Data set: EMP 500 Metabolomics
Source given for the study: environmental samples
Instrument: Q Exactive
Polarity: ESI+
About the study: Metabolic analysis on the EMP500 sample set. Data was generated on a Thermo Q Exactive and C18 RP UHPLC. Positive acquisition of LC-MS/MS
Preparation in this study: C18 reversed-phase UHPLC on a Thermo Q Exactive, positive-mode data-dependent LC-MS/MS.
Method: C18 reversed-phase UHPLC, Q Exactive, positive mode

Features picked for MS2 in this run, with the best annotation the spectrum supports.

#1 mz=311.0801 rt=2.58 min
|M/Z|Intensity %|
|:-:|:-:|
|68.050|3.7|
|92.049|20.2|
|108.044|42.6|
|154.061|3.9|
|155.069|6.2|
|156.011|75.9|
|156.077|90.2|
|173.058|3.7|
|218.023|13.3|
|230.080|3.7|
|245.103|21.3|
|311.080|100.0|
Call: Level 2: Sulfadimethoxine | C12H14N4O4S | [M+H]+ | COc1cc(NS(=O)(=O)c2ccc(N)cc2)nc(OC)n1 The spectrum does not separate it from Sulfadoxine (COc1ncnc(NS(=O)(=O)c2ccc(N)cc2)c1OC).
Fragment ions: 92.049 C6H6N+ | 108.044 C6H6NO+ | 154.061 C6H8N3O2+ | 156.011 C6H6NO2S+ | 156.077 C6H10N3O2+ | 218.023 C6H8N3O4S+ | 245.103 C12H13N4O2+ | 311.080 precursor

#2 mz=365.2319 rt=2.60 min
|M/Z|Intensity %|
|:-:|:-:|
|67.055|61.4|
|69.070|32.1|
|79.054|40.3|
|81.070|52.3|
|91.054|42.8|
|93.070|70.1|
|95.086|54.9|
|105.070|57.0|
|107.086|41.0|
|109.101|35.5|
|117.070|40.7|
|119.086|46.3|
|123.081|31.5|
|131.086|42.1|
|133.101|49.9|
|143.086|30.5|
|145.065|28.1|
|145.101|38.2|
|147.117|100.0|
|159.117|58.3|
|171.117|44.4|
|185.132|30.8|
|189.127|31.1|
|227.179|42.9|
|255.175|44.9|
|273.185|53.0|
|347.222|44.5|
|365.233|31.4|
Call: Ion formula C21H33O5+; adduct and structure open. Estimated probability 1.00.
Fragment ions: 67.055 C5H7+ | 69.070 C5H9+ | 79.054 C6H7+ | 81.070 C6H9+ | 91.054 C7H7+ | 93.070 C7H9+ | 95.086 C7H11+ | 105.070 C8H9+ | 107.086 C8H11+ | 109.101 C8H13+ | 117.070 C9H9+ | 119.086 C9H11+ | 123.081 C8H11O+ | 133.101 C10H13+ | 143.086 C11H11+ | 145.065 C10H9O+ | 147.117 C11H15+ | 159.117 C12H15+ | 171.117 C13H15+ | 185.132 C14H17+ | 189.127 C13H17O+ | 227.179 C17H23+ | 255.175 C18H23O+ | 273.185 C18H25O2+ | 347.222 C21H31O4+ | 365.233 precursor

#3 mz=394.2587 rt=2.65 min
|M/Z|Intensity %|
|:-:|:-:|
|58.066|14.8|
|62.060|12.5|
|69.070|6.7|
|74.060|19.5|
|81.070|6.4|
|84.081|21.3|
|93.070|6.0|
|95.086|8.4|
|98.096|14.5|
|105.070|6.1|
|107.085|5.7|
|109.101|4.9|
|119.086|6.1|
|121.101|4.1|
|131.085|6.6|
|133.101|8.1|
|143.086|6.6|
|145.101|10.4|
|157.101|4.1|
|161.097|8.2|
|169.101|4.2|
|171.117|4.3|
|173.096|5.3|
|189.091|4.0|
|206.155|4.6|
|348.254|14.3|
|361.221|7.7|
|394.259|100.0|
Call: Ion formula C22H36NO5+; adduct and structure open. Estimated probability 1.00.
Fragment ions: 58.066 C3H8N+ | 62.060 C2H8NO+ | 69.070 C5H9+ | 74.060 C3H8NO+ | 81.070 C6H9+ | 84.081 C5H10N+ | 93.070 C7H9+ | 95.086 C7H11+ | 98.096 C6H12N+ | 105.070 C8H9+ | 107.085 C8H11+ | 109.101 C8H13+ | 119.086 C9H11+ | 121.101 C9H13+ | 133.101 C10H13+ | 143.086 C11H11+ | 157.101 C12H13+ | 161.097 C11H13O+ | 169.101 C13H13+ | 171.117 C13H15+ | 173.096 C12H13O+ | 189.091 C12H13O2+ | 206.155 C13H20NO+ | 348.254 C21H34NO3+ | 394.259 precursor

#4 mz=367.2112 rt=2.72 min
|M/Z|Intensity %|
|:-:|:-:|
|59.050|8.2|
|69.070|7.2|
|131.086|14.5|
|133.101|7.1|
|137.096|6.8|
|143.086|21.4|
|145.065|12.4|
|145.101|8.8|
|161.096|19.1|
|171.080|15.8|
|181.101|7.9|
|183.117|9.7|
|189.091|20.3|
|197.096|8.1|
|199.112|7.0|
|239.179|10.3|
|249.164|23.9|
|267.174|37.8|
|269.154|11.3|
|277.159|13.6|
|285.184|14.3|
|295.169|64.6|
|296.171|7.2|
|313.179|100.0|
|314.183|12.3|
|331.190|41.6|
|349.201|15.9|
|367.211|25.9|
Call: Ion formula C20H31O6+; adduct and structure open. Estimated probability 1.00.
Fragment ions: 69.070 C5H9+ | 133.101 C10H13+ | 137.096 C9H13O+ | 143.086 C11H11+ | 145.065 C10H9O+ | 161.096 C11H13O+ | 171.080 C12H11O+ | 181.101 C14H13+ | 183.117 C14H15+ | 189.091 C12H13O2+ | 197.096 C14H13O+ | 199.112 C14H15O+ | 239.179 C18H23+ | 249.164 C19H21+ | 267.174 C19H23O+ | 269.154 C18H21O2+ | 277.159 C20H21O+ | 285.184 C19H25O2+ | 295.169 C20H23O2+ | 313.179 C20H25O3+ | 331.190 C20H27O4+ | 349.201 C20H29O5+ | 367.211 precursor

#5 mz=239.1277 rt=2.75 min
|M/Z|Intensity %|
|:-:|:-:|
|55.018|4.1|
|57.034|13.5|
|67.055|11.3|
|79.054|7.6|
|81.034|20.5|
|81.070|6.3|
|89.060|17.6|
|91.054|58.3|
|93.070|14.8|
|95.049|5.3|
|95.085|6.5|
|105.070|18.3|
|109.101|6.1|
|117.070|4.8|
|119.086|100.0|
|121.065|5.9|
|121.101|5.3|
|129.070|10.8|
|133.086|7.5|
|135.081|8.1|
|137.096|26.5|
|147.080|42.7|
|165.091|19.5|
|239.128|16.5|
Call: Ion formula C13H19O4+; adduct and structure open. Estimated probability 1.00.
Fragment ions: 55.018 C3H3O+ | 57.034 C3H5O+ | 67.055 C5H7+ | 79.054 C6H7+ | 81.034 C5H5O+ | 81.070 C6H9+ | 89.060 C4H9O2+ | 91.054 C7H7+ | 93.070 C7H9+ | 95.049 C6H7O+ | 95.085 C7H11+ | 105.070 C8H9+ | 109.101 C8H13+ | 117.070 C9H9+ | 119.086 C9H11+ | 121.065 C8H9O+ | 121.101 C9H13+ | 129.070 C10H9+ | 133.086 C6H13O3+ | 135.081 C9H11O+ | 137.096 C9H13O+ | 147.080 C10H11O+ | 165.091 C10H13O2+ | 239.128 precursor

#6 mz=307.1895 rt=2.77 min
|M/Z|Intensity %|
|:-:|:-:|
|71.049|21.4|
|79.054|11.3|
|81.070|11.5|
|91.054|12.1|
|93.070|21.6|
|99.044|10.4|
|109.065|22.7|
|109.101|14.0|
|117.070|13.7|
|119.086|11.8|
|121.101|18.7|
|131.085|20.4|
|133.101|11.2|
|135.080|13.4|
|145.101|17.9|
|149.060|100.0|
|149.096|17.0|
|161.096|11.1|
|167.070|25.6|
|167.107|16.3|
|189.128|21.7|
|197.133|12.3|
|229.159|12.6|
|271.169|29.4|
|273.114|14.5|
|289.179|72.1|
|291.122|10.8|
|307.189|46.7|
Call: Ion formula C18H27O4+; adduct and structure open. Estimated probability 1.00.
Fragment ions: 71.049 C4H7O+ | 79.054 C6H7+ | 81.070 C6H9+ | 91.054 C7H7+ | 93.070 C7H9+ | 99.044 C5H7O2+ | 109.065 C7H9O+ | 109.101 C8H13+ | 117.070 C9H9+ | 119.086 C9H11+ | 121.101 C9H13+ | 133.101 C10H13+ | 135.080 C9H11O+ | 149.060 C9H9O2+ | 149.096 C10H13O+ | 161.096 C11H13O+ | 167.070 C9H11O3+ | 167.107 C10H15O2+ | 189.128 C13H17O+ | 197.133 C15H17+ | 229.159 C16H21O+ | 271.169 C18H23O2+ | 289.179 C18H25O3+ | 307.189 precursor

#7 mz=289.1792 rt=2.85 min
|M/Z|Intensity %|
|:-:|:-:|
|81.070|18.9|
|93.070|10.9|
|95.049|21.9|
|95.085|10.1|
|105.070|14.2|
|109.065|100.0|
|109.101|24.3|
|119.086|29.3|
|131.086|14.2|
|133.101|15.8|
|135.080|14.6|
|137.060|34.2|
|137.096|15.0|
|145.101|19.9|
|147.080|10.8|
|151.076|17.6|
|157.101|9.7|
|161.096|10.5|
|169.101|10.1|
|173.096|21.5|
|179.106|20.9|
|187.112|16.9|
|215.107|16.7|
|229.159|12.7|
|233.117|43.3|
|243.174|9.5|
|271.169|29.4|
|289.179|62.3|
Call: Ion formula C18H25O3+; adduct and structure open. Estimated probability 1.00.
Fragment ions: 81.070 C6H9+ | 93.070 C7H9+ | 95.049 C6H7O+ | 95.085 C7H11+ | 105.070 C8H9+ | 109.065 C7H9O+ | 109.101 C8H13+ | 119.086 C9H11+ | 133.101 C10H13+ | 135.080 C9H11O+ | 137.060 C8H9O2+ | 137.096 C9H13O+ | 147.080 C10H11O+ | 151.076 C9H11O2+ | 157.101 C12H13+ | 161.096 C11H13O+ | 169.101 C13H13+ | 173.096 C12H13O+ | 179.106 C11H15O2+ | 187.112 C13H15O+ | 215.107 C14H15O2+ | 229.159 C16H21O+ | 233.117 C14H17O3+ | 243.174 C17H23O+ | 271.169 C18H23O2+ | 289.179 precursor

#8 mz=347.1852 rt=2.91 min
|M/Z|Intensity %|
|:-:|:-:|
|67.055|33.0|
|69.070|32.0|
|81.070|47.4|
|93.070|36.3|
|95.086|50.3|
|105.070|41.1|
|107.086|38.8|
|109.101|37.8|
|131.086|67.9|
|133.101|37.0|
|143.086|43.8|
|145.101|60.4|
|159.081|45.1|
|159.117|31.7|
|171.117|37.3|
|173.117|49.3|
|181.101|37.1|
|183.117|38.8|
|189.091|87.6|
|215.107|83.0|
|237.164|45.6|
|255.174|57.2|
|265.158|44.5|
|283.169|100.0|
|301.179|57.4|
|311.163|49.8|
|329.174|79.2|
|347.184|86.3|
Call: Ion formula C20H27O5+; adduct and structure open. Estimated probability 1.00.
Fragment ions: 67.055 C5H7+ | 69.070 C5H9+ | 81.070 C6H9+ | 93.070 C7H9+ | 95.086 C7H11+ | 105.070 C8H9+ | 107.086 C8H11+ | 109.101 C8H13+ | 133.101 C10H13+ | 143.086 C11H11+ | 159.081 C11H11O+ | 159.117 C12H15+ | 171.117 C13H15+ | 173.117 C9H17O3+ | 181.101 C14H13+ | 183.117 C14H15+ | 189.091 C12H13O2+ | 215.107 C14H15O2+ | 237.164 C18H21+ | 255.174 C18H23O+ | 265.158 C19H21O+ | 283.169 C19H23O2+ | 301.179 C19H25O3+ | 311.163 C20H23O3+ | 329.174 C20H25O4+ | 347.184 precursor

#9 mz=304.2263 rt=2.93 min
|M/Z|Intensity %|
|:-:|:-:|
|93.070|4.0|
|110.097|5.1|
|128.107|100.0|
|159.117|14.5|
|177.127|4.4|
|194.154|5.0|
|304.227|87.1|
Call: Ion formula C19H30NO2+; adduct and structure open. Estimated probability 0.94.
Fragment ions: 93.070 C7H9+ | 110.097 C7H12N+ | 128.107 C7H14NO+ | 159.117 C12H15+ | 177.127 C12H17O+ | 194.154 C12H20NO+ | 304.227 precursor

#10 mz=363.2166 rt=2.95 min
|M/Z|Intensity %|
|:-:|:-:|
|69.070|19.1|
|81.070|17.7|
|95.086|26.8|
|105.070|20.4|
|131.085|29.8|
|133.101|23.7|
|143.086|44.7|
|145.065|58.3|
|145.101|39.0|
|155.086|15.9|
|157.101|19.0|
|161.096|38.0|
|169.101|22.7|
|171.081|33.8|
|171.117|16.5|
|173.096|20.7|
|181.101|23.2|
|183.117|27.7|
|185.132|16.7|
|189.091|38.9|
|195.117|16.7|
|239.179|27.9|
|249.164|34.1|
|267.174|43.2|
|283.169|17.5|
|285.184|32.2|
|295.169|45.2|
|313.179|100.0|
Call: Ion C21H31O5+, likely [M+H]+ of C21H30O5; structure open. Estimated probability 0.91.
Fragment ions: 69.070 C5H9+ | 81.070 C6H9+ | 95.086 C7H11+ | 105.070 C8H9+ | 133.101 C10H13+ | 143.086 C11H11+ | 145.065 C10H9O+ | 155.086 C12H11+ | 157.101 C12H13+ | 161.096 C11H13O+ | 169.101 C13H13+ | 171.081 C12H11O+ | 171.117 C13H15+ | 173.096 C12H13O+ | 181.101 C14H13+ | 183.117 C14H15+ | 185.132 C14H17+ | 189.091 C12H13O2+ | 195.117 C15H15+ | 239.179 C18H23+ | 249.164 C19H21+ | 267.174 C19H23O+ | 283.169 C19H23O2+ | 285.184 C19H25O2+ | 295.169 C20H23O2+ | 313.179 C20H25O3+
Possible structures for C21H30O5 [M+H]+ (probability): Microeunicellol B, C=C1CCC(C(C)C)C2C=C(C(=O)OC)CCC=C(C(=O)O)C(O)CC12 (0.08) | C=C1CC(O)C2OC2(C)CCC2C(=CC=CC(C)(C)OC)COC(=O)C12 (0.05) | not listed (0.87)

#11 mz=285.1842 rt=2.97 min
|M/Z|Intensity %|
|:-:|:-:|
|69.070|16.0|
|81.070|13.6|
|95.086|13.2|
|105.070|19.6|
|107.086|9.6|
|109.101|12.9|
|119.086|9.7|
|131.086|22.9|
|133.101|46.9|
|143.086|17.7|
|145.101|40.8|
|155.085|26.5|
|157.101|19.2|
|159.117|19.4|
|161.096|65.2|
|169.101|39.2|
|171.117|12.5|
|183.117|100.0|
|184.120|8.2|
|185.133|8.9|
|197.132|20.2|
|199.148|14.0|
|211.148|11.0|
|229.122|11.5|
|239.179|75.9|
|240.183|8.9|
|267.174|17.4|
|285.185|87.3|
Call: Ion formula C19H25O2+; adduct and structure open. Estimated probability 0.99. Possibly an in-source product of 10.
Fragment ions: 69.070 C5H9+ | 81.070 C6H9+ | 95.086 C7H11+ | 105.070 C8H9+ | 107.086 C8H11+ | 109.101 C8H13+ | 119.086 C9H11+ | 133.101 C10H13+ | 143.086 C11H11+ | 155.085 C12H11+ | 157.101 C12H13+ | 159.117 C12H15+ | 161.096 C11H13O+ | 169.101 C13H13+ | 171.117 C13H15+ | 183.117 C14H15+ | 185.133 C14H17+ | 197.132 C15H17+ | 199.148 C15H19+ | 211.148 C16H19+ | 229.122 C15H17O2+ | 239.179 C18H23+ | 267.174 C19H23O+ | 285.185 precursor

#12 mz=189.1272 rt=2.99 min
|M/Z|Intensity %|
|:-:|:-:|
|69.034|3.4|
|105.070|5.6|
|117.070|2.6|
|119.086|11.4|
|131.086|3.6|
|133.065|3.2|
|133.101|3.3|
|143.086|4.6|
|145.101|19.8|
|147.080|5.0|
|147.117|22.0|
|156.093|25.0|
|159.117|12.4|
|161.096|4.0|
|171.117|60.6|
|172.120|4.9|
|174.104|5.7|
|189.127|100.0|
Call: Ion formula C13H17O+; adduct and structure open. Estimated probability 1.00.
Fragment ions: 69.034 C4H5O+ | 105.070 C8H9+ | 117.070 C9H9+ | 119.086 C9H11+ | 133.065 C9H9O+ | 133.101 C10H13+ | 143.086 C11H11+ | 147.080 C10H11O+ | 147.117 C11H15+ | 156.093 C12H12+• | 159.117 C12H15+ | 161.096 C11H13O+ | 171.117 C13H15+ | 189.127 precursor

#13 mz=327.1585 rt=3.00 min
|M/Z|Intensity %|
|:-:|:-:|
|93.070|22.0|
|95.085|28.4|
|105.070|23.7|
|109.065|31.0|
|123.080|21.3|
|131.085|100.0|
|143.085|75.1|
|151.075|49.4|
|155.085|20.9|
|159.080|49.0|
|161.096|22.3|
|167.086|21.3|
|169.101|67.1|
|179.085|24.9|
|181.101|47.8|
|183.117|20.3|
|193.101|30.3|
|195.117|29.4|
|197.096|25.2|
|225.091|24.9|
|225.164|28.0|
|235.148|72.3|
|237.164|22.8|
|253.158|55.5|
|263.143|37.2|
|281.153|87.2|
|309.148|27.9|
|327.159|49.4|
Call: Ion formula C20H23O4+; adduct and structure open. Estimated probability 1.00.
Fragment ions: 93.070 C7H9+ | 95.085 C7H11+ | 105.070 C8H9+ | 109.065 C7H9O+ | 123.080 C8H11O+ | 143.085 C11H11+ | 151.075 C9H11O2+ | 155.085 C12H11+ | 159.080 C11H11O+ | 161.096 C11H13O+ | 167.086 C13H11+ | 169.101 C13H13+ | 179.085 C14H11+ | 181.101 C14H13+ | 183.117 C14H15+ | 193.101 C15H13+ | 195.117 C15H15+ | 197.096 C14H13O+ | 225.091 C15H13O2+ | 225.164 C17H21+ | 235.148 C18H19+ | 237.164 C18H21+ | 253.158 C18H21O+ | 263.143 C19H19O+ | 281.153 C19H21O2+ | 309.148 C20H21O3+ | 327.159 precursor

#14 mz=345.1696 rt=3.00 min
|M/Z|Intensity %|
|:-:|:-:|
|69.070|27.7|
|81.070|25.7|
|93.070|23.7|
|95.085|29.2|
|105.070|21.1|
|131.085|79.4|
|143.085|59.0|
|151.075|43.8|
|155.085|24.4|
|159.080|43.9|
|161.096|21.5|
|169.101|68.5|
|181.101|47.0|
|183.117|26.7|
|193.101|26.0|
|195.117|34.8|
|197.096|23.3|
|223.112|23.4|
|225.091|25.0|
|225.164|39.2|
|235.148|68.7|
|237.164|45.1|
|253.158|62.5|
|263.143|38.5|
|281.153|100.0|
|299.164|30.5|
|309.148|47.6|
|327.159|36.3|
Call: Ion formula C20H25O5+; adduct and structure open. Estimated probability 1.00.
Fragment ions: 69.070 C5H9+ | 81.070 C6H9+ | 93.070 C7H9+ | 95.085 C7H11+ | 105.070 C8H9+ | 143.085 C11H11+ | 151.075 C9H11O2+ | 155.085 C12H11+ | 159.080 C11H11O+ | 161.096 C11H13O+ | 169.101 C13H13+ | 181.101 C14H13+ | 183.117 C14H15+ | 193.101 C15H13+ | 195.117 C15H15+ | 197.096 C14H13O+ | 223.112 C16H15O+ | 225.091 C15H13O2+ | 225.164 C17H21+ | 235.148 C18H19+ | 237.164 C18H21+ | 253.158 C18H21O+ | 263.143 C19H19O+ | 281.153 C19H21O2+ | 299.164 C19H23O3+ | 309.148 C20H21O3+ | 327.159 C20H23O4+

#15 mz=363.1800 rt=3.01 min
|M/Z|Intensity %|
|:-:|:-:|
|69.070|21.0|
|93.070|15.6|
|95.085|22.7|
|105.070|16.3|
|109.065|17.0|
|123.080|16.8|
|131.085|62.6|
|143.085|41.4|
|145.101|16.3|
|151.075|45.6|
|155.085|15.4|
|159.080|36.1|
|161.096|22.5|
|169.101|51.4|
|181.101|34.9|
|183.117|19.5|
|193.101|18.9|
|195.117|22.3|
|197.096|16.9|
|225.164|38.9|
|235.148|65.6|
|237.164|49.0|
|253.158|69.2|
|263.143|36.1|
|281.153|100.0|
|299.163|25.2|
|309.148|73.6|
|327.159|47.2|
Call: Ion C20H27O6+, likely [M+H]+ of C20H26O6; structure open. Estimated probability 0.94.
Fragment ions: 69.070 C5H9+ | 93.070 C7H9+ | 95.085 C7H11+ | 105.070 C8H9+ | 109.065 C7H9O+ | 123.080 C8H11O+ | 143.085 C11H11+ | 151.075 C9H11O2+ | 155.085 C12H11+ | 159.080 C11H11O+ | 161.096 C11H13O+ | 169.101 C13H13+ | 181.101 C14H13+ | 183.117 C14H15+ | 193.101 C15H13+ | 195.117 C15H15+ | 197.096 C14H13O+ | 225.164 C17H21+ | 235.148 C18H19+ | 237.164 C18H21+ | 253.158 C18H21O+ | 263.143 C19H19O+ | 281.153 C19H21O2+ | 299.163 C19H23O3+ | 309.148 C20H21O3+ | 327.159 C20H23O4+

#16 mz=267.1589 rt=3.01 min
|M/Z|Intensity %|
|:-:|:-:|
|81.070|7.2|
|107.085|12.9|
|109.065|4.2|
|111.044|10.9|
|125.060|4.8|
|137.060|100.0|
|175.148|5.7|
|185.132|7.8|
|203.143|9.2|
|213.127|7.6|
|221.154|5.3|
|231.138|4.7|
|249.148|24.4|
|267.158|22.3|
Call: Ion formula C15H23O4+; adduct and structure open. Estimated probability 1.00.
Fragment ions: 81.070 C6H9+ | 107.085 C8H11+ | 109.065 C7H9O+ | 111.044 C6H7O2+ | 125.060 C7H9O2+ | 137.060 C8H9O2+ | 175.148 C13H19+ | 185.132 C14H17+ | 203.143 C14H19O+ | 213.127 C15H17O+ | 221.154 C14H21O2+ | 231.138 C15H19O2+ | 249.148 C15H21O3+ | 267.158 precursor

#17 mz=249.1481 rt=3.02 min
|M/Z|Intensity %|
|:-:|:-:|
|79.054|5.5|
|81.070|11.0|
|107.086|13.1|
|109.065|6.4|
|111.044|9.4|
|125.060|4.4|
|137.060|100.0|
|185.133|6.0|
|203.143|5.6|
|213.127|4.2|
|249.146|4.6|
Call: Ion formula C15H21O3+; adduct and structure open. Estimated probability 1.00.
Fragment ions: 79.054 C6H7+ | 81.070 C6H9+ | 107.086 C8H11+ | 109.065 C7H9O+ | 111.044 C6H7O2+ | 125.060 C7H9O2+ | 137.060 C8H9O2+ | 185.133 C14H17+ | 203.143 C14H19O+ | 213.127 C15H17O+ | 249.146 precursor

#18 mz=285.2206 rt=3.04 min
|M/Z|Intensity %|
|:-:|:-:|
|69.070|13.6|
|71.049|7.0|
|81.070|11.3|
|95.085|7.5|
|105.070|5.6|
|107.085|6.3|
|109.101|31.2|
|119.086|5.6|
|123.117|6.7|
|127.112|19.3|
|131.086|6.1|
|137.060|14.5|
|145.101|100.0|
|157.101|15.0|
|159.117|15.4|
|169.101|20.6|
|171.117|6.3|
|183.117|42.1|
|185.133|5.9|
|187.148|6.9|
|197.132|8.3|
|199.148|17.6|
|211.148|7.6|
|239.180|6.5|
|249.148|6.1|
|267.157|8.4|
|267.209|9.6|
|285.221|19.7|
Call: Ion formula C20H29O+; adduct and structure open. Estimated probability 1.00.
Fragment ions: 69.070 C5H9+ | 71.049 C4H7O+ | 81.070 C6H9+ | 95.085 C7H11+ | 105.070 C8H9+ | 107.085 C8H11+ | 109.101 C8H13+ | 119.086 C9H11+ | 123.117 C9H15+ | 127.112 C8H15O+ | 157.101 C12H13+ | 159.117 C12H15+ | 169.101 C13H13+ | 171.117 C13H15+ | 183.117 C14H15+ | 185.133 C14H17+ | 187.148 C14H19+ | 197.132 C15H17+ | 199.148 C15H19+ | 211.148 C16H19+ | 239.180 C18H23+ | 285.221 precursor

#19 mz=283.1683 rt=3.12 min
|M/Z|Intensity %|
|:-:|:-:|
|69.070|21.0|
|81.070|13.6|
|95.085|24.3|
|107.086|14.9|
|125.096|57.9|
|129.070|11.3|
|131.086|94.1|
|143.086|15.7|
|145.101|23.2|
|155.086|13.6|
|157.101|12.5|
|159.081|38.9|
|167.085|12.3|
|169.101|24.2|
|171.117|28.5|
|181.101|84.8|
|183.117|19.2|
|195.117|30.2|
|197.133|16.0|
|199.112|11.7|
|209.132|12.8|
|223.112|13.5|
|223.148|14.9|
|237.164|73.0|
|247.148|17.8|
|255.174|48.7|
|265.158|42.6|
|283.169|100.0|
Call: Ion formula C19H23O2+; adduct and structure open. Estimated probability 1.00.
Fragment ions: 69.070 C5H9+ | 81.070 C6H9+ | 95.085 C7H11+ | 107.086 C8H11+ | 125.096 C8H13O+ | 129.070 C10H9+ | 143.086 C11H11+ | 155.086 C12H11+ | 157.101 C12H13+ | 159.081 C11H11O+ | 167.085 C13H11+ | 169.101 C13H13+ | 171.117 C13H15+ | 181.101 C14H13+ | 183.117 C14H15+ | 195.117 C15H15+ | 197.133 C15H17+ | 199.112 C14H15O+ | 209.132 C16H17+ | 223.112 C16H15O+ | 223.148 C17H19+ | 237.164 C18H21+ | 247.148 C19H19+ | 255.174 C18H23O+ | 265.158 C19H21O+ | 283.169 precursor

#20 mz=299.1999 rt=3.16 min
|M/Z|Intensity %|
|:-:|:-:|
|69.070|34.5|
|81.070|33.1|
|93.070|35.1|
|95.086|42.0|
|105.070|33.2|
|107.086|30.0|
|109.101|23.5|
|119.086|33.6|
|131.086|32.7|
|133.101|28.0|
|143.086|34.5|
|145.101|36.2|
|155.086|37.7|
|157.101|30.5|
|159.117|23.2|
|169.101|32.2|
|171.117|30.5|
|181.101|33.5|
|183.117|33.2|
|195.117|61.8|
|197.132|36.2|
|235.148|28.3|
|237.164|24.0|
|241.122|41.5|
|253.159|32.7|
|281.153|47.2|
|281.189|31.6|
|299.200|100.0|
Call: Ion formula C20H27O2+; adduct and structure open. Estimated probability 1.00.
Fragment ions: 69.070 C5H9+ | 81.070 C6H9+ | 93.070 C7H9+ | 95.086 C7H11+ | 105.070 C8H9+ | 107.086 C8H11+ | 109.101 C8H13+ | 119.086 C9H11+ | 133.101 C10H13+ | 143.086 C11H11+ | 155.086 C12H11+ | 157.101 C12H13+ | 159.117 C12H15+ | 169.101 C13H13+ | 171.117 C13H15+ | 181.101 C14H13+ | 183.117 C14H15+ | 195.117 C15H15+ | 197.132 C15H17+ | 235.148 C18H19+ | 237.164 C18H21+ | 241.122 C16H17O2+ | 253.159 C18H21O+ | 281.189 C20H25O+ | 299.200 precursor
